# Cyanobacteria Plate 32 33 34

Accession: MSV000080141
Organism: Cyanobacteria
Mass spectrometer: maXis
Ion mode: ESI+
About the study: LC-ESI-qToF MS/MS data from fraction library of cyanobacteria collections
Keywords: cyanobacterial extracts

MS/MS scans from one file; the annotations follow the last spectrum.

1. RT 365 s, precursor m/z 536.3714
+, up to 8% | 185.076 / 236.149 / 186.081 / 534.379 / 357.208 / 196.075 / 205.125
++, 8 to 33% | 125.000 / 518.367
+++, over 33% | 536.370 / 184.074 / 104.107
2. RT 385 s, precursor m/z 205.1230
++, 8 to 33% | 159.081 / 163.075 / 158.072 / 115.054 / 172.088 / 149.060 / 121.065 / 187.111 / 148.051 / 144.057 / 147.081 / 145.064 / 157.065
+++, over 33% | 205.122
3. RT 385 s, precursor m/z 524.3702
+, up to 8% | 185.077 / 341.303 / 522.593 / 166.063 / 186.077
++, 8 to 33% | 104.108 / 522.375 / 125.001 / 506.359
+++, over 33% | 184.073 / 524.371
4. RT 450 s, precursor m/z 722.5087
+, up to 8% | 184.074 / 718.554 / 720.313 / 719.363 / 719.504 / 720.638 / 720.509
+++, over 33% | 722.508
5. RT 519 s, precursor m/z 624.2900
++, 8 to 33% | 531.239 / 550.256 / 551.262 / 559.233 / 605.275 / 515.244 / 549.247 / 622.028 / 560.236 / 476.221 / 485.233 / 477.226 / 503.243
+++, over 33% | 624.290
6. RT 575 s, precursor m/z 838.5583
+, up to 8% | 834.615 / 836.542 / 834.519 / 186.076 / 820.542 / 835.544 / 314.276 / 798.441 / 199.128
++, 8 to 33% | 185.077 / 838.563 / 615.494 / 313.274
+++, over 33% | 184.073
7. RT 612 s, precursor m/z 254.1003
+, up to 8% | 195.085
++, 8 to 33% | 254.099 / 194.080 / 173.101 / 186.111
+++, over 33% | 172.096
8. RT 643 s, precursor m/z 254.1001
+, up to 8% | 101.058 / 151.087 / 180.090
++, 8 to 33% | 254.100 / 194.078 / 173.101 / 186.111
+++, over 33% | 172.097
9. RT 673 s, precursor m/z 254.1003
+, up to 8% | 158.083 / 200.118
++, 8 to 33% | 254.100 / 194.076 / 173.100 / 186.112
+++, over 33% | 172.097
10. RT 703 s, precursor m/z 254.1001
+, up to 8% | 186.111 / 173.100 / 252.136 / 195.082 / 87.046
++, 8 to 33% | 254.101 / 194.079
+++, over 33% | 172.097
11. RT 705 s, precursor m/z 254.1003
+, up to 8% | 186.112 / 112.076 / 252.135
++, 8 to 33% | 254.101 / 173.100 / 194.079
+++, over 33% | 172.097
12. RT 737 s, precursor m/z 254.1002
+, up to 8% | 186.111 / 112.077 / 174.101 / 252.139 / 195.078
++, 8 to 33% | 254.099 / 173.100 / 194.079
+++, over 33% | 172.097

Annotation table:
1 (536.3714): [M+H]+ of LPC 19:1, C27H54NO7P (rule-based lipid annotation). The chain is known only by its carbons and double bonds.
Assigned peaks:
m/z 536.370 precursor
m/z 184.074 C5H15NO4P+
m/z 125.000 C2H6O4P+
m/z 104.107 C5H14NO+
2 (205.1230): The ion is C13H17O2+.
Assigned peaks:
m/z 205.122 precursor
m/z 187.111 C13H15O+ (H2O lost)
m/z 172.088 C12H12O+•
m/z 163.075 C10H11O2+ (C3H6 lost)
m/z 159.081 C11H11O+ (C2H6O lost)
m/z 158.072 C11H10O+•
m/z 157.065 C11H9O+ (C2H8O lost)
m/z 149.060 C9H9O2+ (C4H8 lost)
m/z 148.051 C9H8O2+•
m/z 147.081 C10H11O+ (C3H6O lost)
m/z 145.064 C10H9O+ (C3H8O lost)
m/z 144.057 C10H8O+•
m/z 121.065 C8H9O+ (C5H8O lost)
m/z 115.054 C9H7+ (C4H10O2 lost)
3 (524.3702): LPC 18:0, C26H54NO7P, [M+H]+; lysophosphatidylcholine by its class-specific fragments. The spectrum gives chain length, not branching or attachment site.
Assigned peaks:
m/z 524.371 precursor
m/z 506.359 C26H53NO6P+ (H2O lost)
m/z 184.073 C5H15NO4P+
m/z 125.001 C2H6O4P+
m/z 104.108 C5H14NO+
4 (722.5087): The ion is best explained as C41H73NO7P+.
Assigned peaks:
m/z 722.508 precursor
m/z 184.074 C5H15NO4P+
5 (624.2900): Best formula C35H35F2N7O2 as [M+H]+; not identified further.
Assigned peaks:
m/z 624.290 precursor
m/z 605.275 C35H33F2N7O+•
m/z 551.262 C34H33F2N4O+ (CH3N3O lost)
m/z 550.256 C32H30F2N7+ (C3H6O2 lost)
m/z 549.247 C34H31F2N4O+ (CH5N3O lost)
m/z 531.239 C34H29F2N4+ (CH7N3O2 lost)
m/z 515.244 C33H31N4O2+
m/z 503.243 C32H31N4O2+
6 (838.5583): Lipid PC 38:6;O2 (C46H80NO10P, [M+H]+); chains and positions are not fixed.
Assigned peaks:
m/z 838.563 precursor
m/z 615.494 C39H68O3P+
m/z 313.274 C19H37O3+
m/z 184.073 C5H15NO4P+
7 (254.1003): C10H17NNaO5+; most likely C10H17NO5 as [M+Na]+. No structure assigned. Likely class: Carboxylic acids and derivatives. Estimated probability 0.91.
Assigned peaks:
m/z 254.099 precursor
m/z 194.080 C8H13NNaO3+ (C2H4O2 lost)
m/z 172.096 C8H14NO3+ (C2H3NaO2 lost)
Ranked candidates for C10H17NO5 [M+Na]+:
2-[acetyl(2-acetyloxyethyl)amino]ethyl acetate, CC(=O)OCCN(CCOC(C)=O)C(C)=O (42%)
(2-acetamido-3-acetyloxybutyl) acetate, CC(=O)NC(COC(C)=O)C(C)OC(C)=O (4%)
CC(=O)OCC(COC(C)=O)N(C)C(C)=O (in silico) (3%)
other (51%)
8 (254.1001): C10H17NNaO5+; most likely C10H17NO5 as [M+Na]+. No structure assigned. Likely class: Carboxylic acids and derivatives. Estimated probability 0.91.
Assigned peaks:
m/z 254.100 precursor
m/z 172.097 C8H14NO3+ (C2H3NaO2 lost)
Ranked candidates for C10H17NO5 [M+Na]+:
2-[acetyl(2-acetyloxyethyl)amino]ethyl acetate, CC(=O)OCCN(CCOC(C)=O)C(C)=O (42%)
(2-acetamido-3-acetyloxybutyl) acetate, CC(=O)NC(COC(C)=O)C(C)OC(C)=O (4%)
CC(=O)OCC(COC(C)=O)N(C)C(C)=O (in silico) (3%)
other (51%)
9 (254.1003): C10H17NNaO5+; most likely C10H17NO5 as [M+Na]+. No structure assigned. Likely class: Carboxylic acids and derivatives. Estimated probability 0.91.
Assigned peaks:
m/z 254.100 precursor
m/z 172.097 C8H14NO3+ (C2H3NaO2 lost)
Ranked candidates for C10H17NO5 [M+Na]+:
2-[acetyl(2-acetyloxyethyl)amino]ethyl acetate, CC(=O)OCCN(CCOC(C)=O)C(C)=O (42%)
(2-acetamido-3-acetyloxybutyl) acetate, CC(=O)NC(COC(C)=O)C(C)OC(C)=O (4%)
CC(=O)OCC(COC(C)=O)N(C)C(C)=O (in silico) (3%)
other (51%)
10 (254.1001): C10H17NNaO5+; most likely C10H17NO5 as [M+Na]+. No structure assigned. Likely class: Carboxylic acids and derivatives.
Assigned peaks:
m/z 254.101 precursor
m/z 194.079 C8H13NNaO3+ (C2H4O2 lost)
m/z 172.097 C8H14NO3+ (C2H3NaO2 lost)
Ranked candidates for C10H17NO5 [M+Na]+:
2-[acetyl(2-acetyloxyethyl)amino]ethyl acetate, CC(=O)OCCN(CCOC(C)=O)C(C)=O (42%)
(2-acetamido-3-acetyloxybutyl) acetate, CC(=O)NC(COC(C)=O)C(C)OC(C)=O (4%)
CC(=O)OCC(COC(C)=O)N(C)C(C)=O (in silico) (3%)
other (51%)
11 (254.1003): C10H17NNaO5+; most likely C10H17NO5 as [M+Na]+. No structure assigned. Estimated probability 0.91.
Assigned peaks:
m/z 254.101 precursor
m/z 194.079 C8H13NNaO3+ (C2H4O2 lost)
m/z 186.112 C9H16NO3+ (CHNaO2 lost)
m/z 172.097 C8H14NO3+ (C2H3NaO2 lost)
Ranked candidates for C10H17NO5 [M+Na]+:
2-[acetyl(2-acetyloxyethyl)amino]ethyl acetate, CC(=O)OCCN(CCOC(C)=O)C(C)=O (42%)
(2-acetamido-3-acetyloxybutyl) acetate, CC(=O)NC(COC(C)=O)C(C)OC(C)=O (4%)
CC(=O)OCC(COC(C)=O)N(C)C(C)=O (in silico) (3%)
other (51%)
12 (254.1002): C10H17NNaO5+; most likely C10H17NO5 as [M+Na]+. No structure assigned. Likely class: Carboxylic acids and derivatives.
Assigned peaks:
m/z 254.099 precursor
m/z 194.079 C8H13NNaO3+ (C2H4O2 lost)
m/z 172.097 C8H14NO3+ (C2H3NaO2 lost)
Ranked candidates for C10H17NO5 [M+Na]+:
2-[acetyl(2-acetyloxyethyl)amino]ethyl acetate, CC(=O)OCCN(CCOC(C)=O)C(C)=O (42%)
(2-acetamido-3-acetyloxybutyl) acetate, CC(=O)NC(COC(C)=O)C(C)OC(C)=O (4%)
CC(=O)OCC(COC(C)=O)N(C)C(C)=O (in silico) (3%)
other (51%)
